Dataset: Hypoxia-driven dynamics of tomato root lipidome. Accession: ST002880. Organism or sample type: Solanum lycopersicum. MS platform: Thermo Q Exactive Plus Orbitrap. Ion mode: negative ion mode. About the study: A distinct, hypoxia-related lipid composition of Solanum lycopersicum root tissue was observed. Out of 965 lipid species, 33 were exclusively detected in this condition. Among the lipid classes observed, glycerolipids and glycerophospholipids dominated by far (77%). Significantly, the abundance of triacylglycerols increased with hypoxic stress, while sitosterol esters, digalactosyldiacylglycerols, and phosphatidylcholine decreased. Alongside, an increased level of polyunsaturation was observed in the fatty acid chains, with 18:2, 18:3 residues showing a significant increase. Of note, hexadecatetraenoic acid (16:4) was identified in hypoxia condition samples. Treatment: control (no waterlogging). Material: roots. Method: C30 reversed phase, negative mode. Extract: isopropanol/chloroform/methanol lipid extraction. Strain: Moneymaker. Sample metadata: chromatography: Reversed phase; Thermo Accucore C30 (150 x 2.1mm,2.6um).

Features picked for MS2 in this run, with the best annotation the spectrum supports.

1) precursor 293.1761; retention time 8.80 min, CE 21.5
53.966  3 | 71.012  9 | 76.878  4 | 112.984  5 | 220.146  7 | 221.155  64 C14H21O2- | 236.105  100 C13H16O4-• | 240.085  3 | 247.097  3 | 268.918  4 | 293.176  51 C17H25O4- precursor
Result: Likely formula C17H26O4 ([M-H]-, ion C17H25O4-). (p = 0.98).
Structure candidates for C17H26O4 [M-H]-, most likely first: CC(C)(C)C1=CC(O)(CCC(=O)O)C=C(C(C)(C)C)C1=O (37%); CCOC(=O)C1=CC(O)(C(C)(C)C)C(=O)C(C(C)(C)C)=C1 (4%); (3,5-ditert-butyl-4-hydroxyphenyl) 3-hydroxypropanoate, CC(C)(C)c1cc(OC(=O)CCO)cc(C(C)(C)C)c1O (4%); none of these (55%)

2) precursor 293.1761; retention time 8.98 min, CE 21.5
71.012  7 | 112.984  3 | 215.246  2 | 220.147  10 | 221.154  69 C14H21O2- | 236.105  100 C13H16O4-• | 236.130  4 | 293.176  47 C17H25O4- precursor
Result: Likely formula C17H26O4 ([M-H]-, ion C17H25O4-). (p = 0.99).
Structure candidates for C17H26O4 [M-H]-, most likely first: CC(C)(C)C1=CC(O)(CCC(=O)O)C=C(C(C)(C)C)C1=O (37%); CCOC(=O)C1=CC(O)(C(C)(C)C)C(=O)C(C(C)(C)C)=C1 (4%); (3,5-ditert-butyl-4-hydroxyphenyl) 3-hydroxypropanoate, CC(C)(C)c1cc(OC(=O)CCO)cc(C(C)(C)C)c1O (4%); none of these (55%)

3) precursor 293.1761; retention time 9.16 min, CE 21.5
51.014  2 | 70.986  14 | 71.012  8 | 112.984  10 | 204.958  2 | 220.147  10 C14H20O2-• | 221.154  61 C14H21O2- | 236.105  100 C13H16O4-• | 251.083  2 | 293.176  41 C17H25O4- precursor
Result: Likely formula C17H26O4 ([M-H]-, ion C17H25O4-). (p = 0.98).
Structure candidates for C17H26O4 [M-H]-, most likely first: CC(C)(C)C1=CC(O)(CCC(=O)O)C=C(C(C)(C)C)C1=O (36%); CCOC(=O)C1=CC(O)(C(C)(C)C)C(=O)C(C(C)(C)C)=C1 (4%); (3,5-ditert-butyl-4-hydroxyphenyl) 3-hydroxypropanoate, CC(C)(C)c1cc(OC(=O)CCO)cc(C(C)(C)C)c1O (4%); none of these (56%)

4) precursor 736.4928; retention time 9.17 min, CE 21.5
152.995  10 | 179.850  2 | 219.248  3 | 277.217  79 C18H29O2- | 279.201  2 | 279.233  68 C18H31O2- | 458.269  4 | 729.924  2 | 736.493  100 C41H71NO8P- precursor
Result: Likely formula C41H72NO8P ([M-H]-, ion C41H71NO8P-). Likely class: Glycerophospholipids. (p = 0.99)

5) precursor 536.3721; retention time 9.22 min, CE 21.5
196.037  7 C5H11NO5P- | 214.048  2 | 339.327  75 C22H43O2- | 536.373  100 C27H55NO7P- precursor
Result: Lipid: LPE 22:0 (C27H56NO7P, [M-H]-).

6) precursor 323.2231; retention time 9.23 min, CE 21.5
70.950  7 | 70.954  14 | 71.021  3 | 162.893  4 | 174.955  11 | 224.242  4 | 273.978  4 | 305.212  100 C19H29O3- | 323.223  49 C19H31O4- precursor
Result: Ion formula C19H31O4-; adduct and structure open. (p = 0.95)

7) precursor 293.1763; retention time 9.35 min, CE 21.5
71.012  5 | 112.984  4 | 155.070  3 | 221.154  57 C14H21O2- | 236.105  100 C13H16O4-• | 238.996  3 | 241.936  3 | 293.176  43 C17H25O4- precursor
Result: Likely formula C17H26O4 ([M-H]-, ion C17H25O4-). (p = 0.98).
Structure candidates for C17H26O4 [M-H]-, most likely first: CC(C)(C)C1=CC(O)(CCC(=O)O)C=C(C(C)(C)C)C1=O (37%); CCOC(=O)C1=CC(O)(C(C)(C)C)C(=O)C(C(C)(C)C)=C1 (4%); (3,5-ditert-butyl-4-hydroxyphenyl) 3-hydroxypropanoate, CC(C)(C)c1cc(OC(=O)CCO)cc(C(C)(C)C)c1O (4%); none of these (55%)

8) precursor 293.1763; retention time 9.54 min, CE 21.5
54.913  3 | 71.012  10 | 77.935  3 | 112.984  7 | 219.259  6 | 220.146  9 | 221.154  65 C14H21O2- | 233.992  3 | 236.105  100 C13H16O4-• | 293.176  45 C17H25O4- precursor
Result: Likely formula C17H26O4 ([M-H]-, ion C17H25O4-). (p = 0.98).
Structure candidates for C17H26O4 [M-H]-, most likely first: CC(C)(C)C1=CC(O)(CCC(=O)O)C=C(C(C)(C)C)C1=O (37%); CCOC(=O)C1=CC(O)(C(C)(C)C)C(=O)C(C(C)(C)C)=C1 (4%); (3,5-ditert-butyl-4-hydroxyphenyl) 3-hydroxypropanoate, CC(C)(C)c1cc(OC(=O)CCO)cc(C(C)(C)C)c1O (4%); none of these (55%)

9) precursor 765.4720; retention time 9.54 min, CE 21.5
85.054  5 | 141.004  3 | 152.995  8 C3H6O5P- | 158.975  3 | 163.032  7 | 220.148  2 | 277.217  100 C18H29O2- | 413.212  6 C28H29O3- | 487.248  3 | 505.261  5 | 765.471  83 C42H70O10P- precursor
Result: PG 18:3_18:3, C42H71O10P, [M-H]-; phosphatidylglycerol (or its isomer BMP) by its class-specific fragments.

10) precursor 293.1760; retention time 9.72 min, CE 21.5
71.012  6 | 95.015  3 | 112.984  6 | 220.146  9 | 221.154  60 C14H21O2- | 236.105  100 C13H16O4-• | 236.129  4 | 293.176  44 C17H25O4- precursor
Result: Likely formula C17H26O4 ([M-H]-, ion C17H25O4-). (p = 0.99).
Structure candidates for C17H26O4 [M-H]-, most likely first: CC(C)(C)C1=CC(O)(CCC(=O)O)C=C(C(C)(C)C)C1=O (37%); CCOC(=O)C1=CC(O)(C(C)(C)C)C(=O)C(C(C)(C)C)=C1 (4%); (3,5-ditert-butyl-4-hydroxyphenyl) 3-hydroxypropanoate, CC(C)(C)c1cc(OC(=O)CCO)cc(C(C)(C)C)c1O (4%); none of these (55%)

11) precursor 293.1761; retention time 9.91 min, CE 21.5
71.012  9 | 102.899  3 | 112.984  10 | 144.121  3 | 148.065  3 | 220.146  9 | 221.154  71 C14H21O2- | 236.105  100 C13H16O4-• | 260.877  4 | 293.176  52 C17H25O4- precursor
Result: Likely formula C17H26O4 ([M-H]-, ion C17H25O4-). (p = 0.99).
Structure candidates for C17H26O4 [M-H]-, most likely first: CC(C)(C)C1=CC(O)(CCC(=O)O)C=C(C(C)(C)C)C1=O (37%); CCOC(=O)C1=CC(O)(C(C)(C)C)C(=O)C(C(C)(C)C)=C1 (4%); (3,5-ditert-butyl-4-hydroxyphenyl) 3-hydroxypropanoate, CC(C)(C)c1cc(OC(=O)CCO)cc(C(C)(C)C)c1O (4%); none of these (55%)

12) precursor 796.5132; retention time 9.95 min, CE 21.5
99.946  3 | 163.033  7 | 170.873  3 | 176.821  3 | 182.790  4 | 197.879  3 | 249.186  49 C16H25O2- | 251.201  14 C16H27O2- | 277.218  18 C18H29O2- | 279.233  55 C18H31O2- | 420.363  3 | 736.493  100 C41H71NO8P-
Result: Fragments are those of a phosphatidylcholine. Mass fits PC 16:3_18:2, C42H74NO8P, as [M+HCOO]-.

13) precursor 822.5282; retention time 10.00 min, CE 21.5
163.033  50 | 164.037  7 | 275.202  33 C18H27O2- | 277.186  2 | 277.217  85 C18H29O2- | 279.233  20 C18H31O2- | 502.295  7 C25H45NO7P- | 504.309  2 | 762.508  100 C43H73NO8P-
Result: PC 18:3_18:3, C44H76NO8P, [M+HCOO]-; phosphatidylcholine by its class-specific fragments.

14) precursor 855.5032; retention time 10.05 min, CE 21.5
95.052  1 | 95.059  6 | 152.995  1 | 158.974  1 | 163.033  1 | 219.243  1 | 241.012  7 C6H10O8P- | 277.218  4 C18H29O2- | 279.233  4 C18H31O2- | 413.209  4 C21H34O6P- | 415.225  3 C21H36O6P- | 575.263  3 C27H44O11P- | 577.279  2 C27H46O11P- | 855.503  100 C45H76O13P- precursor
Result: PI 18:2_18:3, C45H77O13P, [M-H]-; phosphatidylinositol by its class-specific fragments.

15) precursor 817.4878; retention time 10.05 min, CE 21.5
125.096  2 | 158.974  3 | 163.032  3 | 169.179  2 | 241.011  6 C6H10O8P- | 241.216  3 | 277.216  4 C18H29O2- | 377.210  4 C18H34O6P- | 530.324  2 C31H46O7-• | 539.262  5 C24H44O11P- | 539.356  5 | 817.487  100 C42H74O13P- precursor
Result: Head-group and chain ions give phosphatidylinositol: PI 15:0_18:3, C42H75O13P, [M-H]-.

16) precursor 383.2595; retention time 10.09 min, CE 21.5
72.058  2 | 144.918  3 | 162.806  2 | 337.217  9 C23H29O2- | 339.234  3 | 383.259  100 C25H35O3- precursor
Result: Ion formula C25H35O3-; adduct and structure open. (p = 0.95)

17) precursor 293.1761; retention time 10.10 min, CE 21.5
71.012  7 | 112.984  5 | 193.104  3 | 218.999  6 | 220.145  11 | 221.154  70 C14H21O2- | 223.999  3 | 236.105  100 C13H16O4-• | 260.878  5 | 293.176  43 C17H25O4- precursor
Result: Likely formula C17H26O4 ([M-H]-, ion C17H25O4-). (p = 0.99).
Structure candidates for C17H26O4 [M-H]-, most likely first: CC(C)(C)C1=CC(O)(CCC(=O)O)C=C(C(C)(C)C)C1=O (37%); CCOC(=O)C1=CC(O)(C(C)(C)C)C(=O)C(C(C)(C)C)=C1 (4%); (3,5-ditert-butyl-4-hydroxyphenyl) 3-hydroxypropanoate, CC(C)(C)c1cc(OC(=O)CCO)cc(C(C)(C)C)c1O (4%); none of these (55%)

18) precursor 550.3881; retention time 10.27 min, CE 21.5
71.015  9 | 71.019  4 | 71.899  2 | 78.001  2 | 112.984  4 | 196.038  7 C5H11NO5P- | 212.830  2 | 353.342  72 C23H45O2- | 550.388  100 C28H57NO7P- precursor
Result: Lipid: LPE 23:0 (C28H58NO7P, [M-H]-). The spectrum gives chain length, not branching or attachment site.

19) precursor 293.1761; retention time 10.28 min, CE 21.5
71.012  10 | 77.010  2 | 112.984  3 | 175.930  3 | 219.027  5 | 219.755  3 | 220.146  9 | 221.154  62 C14H21O2- | 236.105  100 C13H16O4-• | 236.129  5 | 260.878  4 | 263.211  3 | 293.176  37 C17H25O4- precursor
Result: Likely formula C17H26O4 ([M-H]-, ion C17H25O4-). (p = 0.99).
Structure candidates for C17H26O4 [M-H]-, most likely first: CC(C)(C)C1=CC(O)(CCC(=O)O)C=C(C(C)(C)C)C1=O (37%); CCOC(=O)C1=CC(O)(C(C)(C)C)C(=O)C(C(C)(C)C)=C1 (4%); (3,5-ditert-butyl-4-hydroxyphenyl) 3-hydroxypropanoate, CC(C)(C)c1cc(OC(=O)CCO)cc(C(C)(C)C)c1O (4%); none of these (55%)

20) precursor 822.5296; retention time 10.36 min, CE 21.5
69.978  3 | 163.033  14 | 164.036  3 | 277.217  100 C18H29O2- | 502.294  7 C25H45NO7P- | 762.508  72 C43H73NO8P-
Result: Lipid: PC 18:3_18:3 (C44H76NO8P, [M+HCOO]-).

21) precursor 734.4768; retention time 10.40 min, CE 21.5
275.201  3 | 277.217  100 C18H29O2- | 279.233  3 | 474.262  6 C23H41NO7P- | 734.477  22 C41H69NO8P- precursor
Result: phosphatidylethanolamine; PE 18:3_18:3; C41H70NO8P; [M-H]-.

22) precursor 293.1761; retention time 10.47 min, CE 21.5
71.012  8 | 112.984  5 | 114.118  3 | 220.068  2 | 220.146  10 C14H20O2-• | 221.154  70 C14H21O2- | 236.105  100 C13H16O4-• | 260.877  6 | 272.134  3 | 293.177  39 C17H25O4- precursor
Result: Likely formula C17H26O4 ([M-H]-, ion C17H25O4-). (p = 0.99).
Structure candidates for C17H26O4 [M-H]-, most likely first: CC(C)(C)C1=CC(O)(CCC(=O)O)C=C(C(C)(C)C)C1=O (37%); CCOC(=O)C1=CC(O)(C(C)(C)C)C(=O)C(C(C)(C)C)=C1 (4%); (3,5-ditert-butyl-4-hydroxyphenyl) 3-hydroxypropanoate, CC(C)(C)c1cc(OC(=O)CCO)cc(C(C)(C)C)c1O (4%); none of these (55%)

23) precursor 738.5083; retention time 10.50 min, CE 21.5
82.059  6 | 152.995  7 C3H6O5P- | 277.217  3 | 278.221  2 | 279.233  93 C18H31O2- | 279.265  2 | 458.268  3 | 738.508  100 C41H73NO8P- precursor
Result: Likely formula C41H74NO8P ([M-H]-, ion C41H73NO8P-). (p = 0.99)

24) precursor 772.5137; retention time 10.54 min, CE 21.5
158.974  2 | 227.201  27 C14H27O2- | 277.217  94 C18H29O2- | 452.279  6 C21H43NO7P- | 522.018  2 | 712.493  100 C39H71NO8P-
Result: PC 14:0_18:3, C40H74NO8P, [M+HCOO]-; phosphatidylcholine by its class-specific fragments. Double-bond positions are not determined.

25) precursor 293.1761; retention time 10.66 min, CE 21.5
71.012  6 | 112.984  6 | 115.920  3 | 155.978  3 | 220.147  8 | 221.154  59 C14H21O2- | 236.105  100 C13H16O4-• | 260.875  3 | 293.176  39 C17H25O4- precursor
Result: Likely formula C17H26O4 ([M-H]-, ion C17H25O4-). (p = 0.99).
Structure candidates for C17H26O4 [M-H]-, most likely first: CC(C)(C)C1=CC(O)(CCC(=O)O)C=C(C(C)(C)C)C1=O (37%); CCOC(=O)C1=CC(O)(C(C)(C)C)C(=O)C(C(C)(C)C)=C1 (4%); (3,5-ditert-butyl-4-hydroxyphenyl) 3-hydroxypropanoate, CC(C)(C)c1cc(OC(=O)CCO)cc(C(C)(C)C)c1O (4%); none of these (55%)

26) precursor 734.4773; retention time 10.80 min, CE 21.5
277.217  100 C18H29O2- | 279.232  2 | 474.263  6 C23H41NO7P- | 734.476  20 C41H69NO8P- precursor
Result: Level 3: PE 18:3_18:3 | C41H70NO8P | [M-H]-.

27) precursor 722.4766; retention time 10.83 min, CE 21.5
140.010  5 | 263.202  46 C17H27O2- | 265.217  65 C17H29O2- | 277.217  82 C18H29O2- | 279.233  100 C18H31O2- | 293.236  4 | 462.262  5 C22H41NO7P- | 722.475  70 C40H69NO8P- precursor
Result: Lipid: PE 35:5 (C40H70NO8P, [M-H]-).

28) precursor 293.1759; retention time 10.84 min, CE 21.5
71.012  7 | 112.984  5 | 200.858  4 | 220.147  10 C14H20O2-• | 221.134  6 C17H17- | 221.154  71 C14H21O2- | 236.105  100 C13H16O4-• | 260.878  3 | 283.112  3 | 293.176  51 C17H25O4- precursor
Result: Ion formula C17H25O4-; adduct and structure open. (p = 1.00)

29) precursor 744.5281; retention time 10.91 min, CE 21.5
59.012  5 | 71.012  4 | 89.023  12 | 101.023  6 | 113.023  5 | 115.919  4 | 119.033  13 | 158.974  11 | 179.055  11 C6H11O6- | 303.846  4 | 518.456  25 C33H60NO3- | 536.466  8 | 698.522  100 C39H72NO9- | 740.639  4
Result: Ion formula C40H74NO11-; adduct and structure open. Likely class: Sphingolipids. (p = 0.98)

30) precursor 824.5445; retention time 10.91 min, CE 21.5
84.949  6 | 112.984  4 | 115.919  5 | 134.006  9 | 158.974  15 C4H2NO4P-• | 159.975  5 | 163.032  50 | 164.035  10 | 165.028  5 | 277.217  87 C18H29O2- | 279.233  44 C18H31O2- | 504.309  5 C25H47NO7P- | 764.524  100 C43H75NO8P- | 824.533  16
Result: Level 3: PC 18:2_18:3 | C44H78NO8P | [M+HCOO]-.

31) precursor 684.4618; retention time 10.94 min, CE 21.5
70.898  9 | 70.902  3 | 227.201  34 C14H27O2- | 277.186  3 | 277.217  100 C18H29O2- | 277.249  2 | 424.248  9 | 684.460  40 C37H67NO8P- precursor
Result: Likely formula C37H68NO8P ([M-H]-, ion C37H67NO8P-). (p = 0.98)

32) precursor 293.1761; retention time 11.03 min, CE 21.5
71.012  7 | 100.961  3 | 112.985  4 | 164.807  4 | 220.147  8 | 221.154  60 C14H21O2- | 222.066  3 | 236.105  100 C13H16O4-• | 293.176  42 C17H25O4- precursor
Result: Likely formula C17H26O4 ([M-H]-, ion C17H25O4-). (p = 0.99).
Structure candidates for C17H26O4 [M-H]-, most likely first: CC(C)(C)C1=CC(O)(CCC(=O)O)C=C(C(C)(C)C)C1=O (37%); CCOC(=O)C1=CC(O)(C(C)(C)C)C(=O)C(C(C)(C)C)=C1 (4%); (3,5-ditert-butyl-4-hydroxyphenyl) 3-hydroxypropanoate, CC(C)(C)c1cc(OC(=O)CCO)cc(C(C)(C)C)c1O (4%); none of these (55%)

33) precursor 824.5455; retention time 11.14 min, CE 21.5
84.950  6 | 277.217  49 C18H29O2- | 279.233  83 C18H31O2- | 502.294  6 C25H45NO7P- | 504.309  3 | 764.523  100 C43H75NO8P-
Result: Lipid: PC 18:2_18:3 (C44H78NO8P, [M+HCOO]-).
